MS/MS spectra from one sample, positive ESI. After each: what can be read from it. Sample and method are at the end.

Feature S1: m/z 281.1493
strong (>30%): 281.149 [C14H21N2O4+ (precursor)]
medium (5-30%): 134.060 [C8H8NO+] 235.144 [C13H19N2O2+ (loss of CH2O2)]
weak (<5%): 107.049 [C7H7O+] 133.065 [C9H9O+] 135.063 148.076 176.070 [C10H10NO2+] 236.147
-> Tentative composition C14H21N2O4+. Class: Carboxylic acids and derivatives. Retention 40 s.
Ranked candidates for C14H20N2O4 [M+H]+: CCC(C)C(N=Cc1c(CO)cnc(C)c1O)C(=O)O: 17%; Val-Tyr, CC(C)C(N)C(=O)NC(Cc1ccc(O)cc1)C(=O)O: 3%; other: 80%

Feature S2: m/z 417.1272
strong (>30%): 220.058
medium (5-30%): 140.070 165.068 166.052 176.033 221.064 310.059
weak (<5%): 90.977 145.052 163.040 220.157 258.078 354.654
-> Unknown. Retention 34 s.

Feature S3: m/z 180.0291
strong (>30%): 96.044 [C5H6NO+ (loss of C3O3)] 152.034 [C7H6NO3+ (loss of CO)] 180.029 [C8H6NO4+ (precursor)]
medium (5-30%): 81.034 [C5H5O+ (loss of C3HNO3)] 108.044 [C6H6NO+ (loss of C2O3)] 109.028 [C6H5O2+ (loss of C2HNO2)] 111.968 124.039 [C6H6NO2+ (loss of C2O2)] 135.031 [C7H5NO2+•] 136.039 [C7H6NO2+ (loss of CO2)] 164.034 165.042
weak (<5%): 82.037 84.960 97.048 106.029 112.076 120.052 121.064 121.101 125.060 127.039 129.979 135.117 137.060 138.055 139.963 139.982 140.046 151.058 152.070 153.038 162.055 163.039 163.111 164.107
-> Composition C8H6NO4+; not identified further. Retention 42 s.
Ranked candidates: 7-hydroxy-4H-1,4-benzoxazine-2,3-dione, O=c1[nH]c2ccc(O)cc2oc1=O as [M+H]+: 9%; TRIBOA, O=C1C(O)Oc2cc(O)ccc2N1O as [M+H-H2O]+: 6%; other: 85%

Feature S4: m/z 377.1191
strong (>30%): 152.034 [C7H6NO3+] 180.029 [C8H6NO4+]
medium (5-30%): 85.029 [C4H5O2+] 181.033 198.040 [C8H8NO5+]
weak (<5%): 81.034 [C5H5O+] 96.045 97.028 [C5H5O2+] 108.044 124.040 [C6H6NO2+] 127.039 140.034 153.038 199.043 309.085
-> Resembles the [M+NH4]+ spectrum of HMBOA + O-Hex (COc1ccc2c(c1)OC(OC1OC(CO)C(O)C(O)C1O)C(=O)N2, m/z 375.1398); the precursor differs by +O -CH2. Formula C14H17NO10, [M+NH4]+. The link is tentative. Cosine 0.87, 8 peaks. Retention 44 s.

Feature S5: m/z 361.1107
strong (>30%): 317.120 [C12H22NaO8+ (loss of CO2)] 361.110 [C13H22NaO10+ (precursor)]
medium (5-30%): 275.110 [C10H20NaO7+ (loss of C3H2O3)] 318.124
weak (<5%): 84.960 85.029 [C4H5O2+] 97.029 113.058 127.040 145.051 164.034 180.031 182.047 185.044 222.995 227.053 [C8H12NaO6+] 241.006 271.046 299.114 317.068 319.132
-> Ion C13H22NaO10+, likely [M+Na]+ of C13H22O10; structure open. Retention 39 s.

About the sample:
Species: Zea mays with Bacillus subtilis
Mass spectrometer: Q-Exactive
Preparation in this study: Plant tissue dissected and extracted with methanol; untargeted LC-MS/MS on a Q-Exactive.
Treatment: Bacillus subtilis inoculation
Material: corn plant tissue
Extract: methanol
Data set: Corn-Bacillus Interaction V
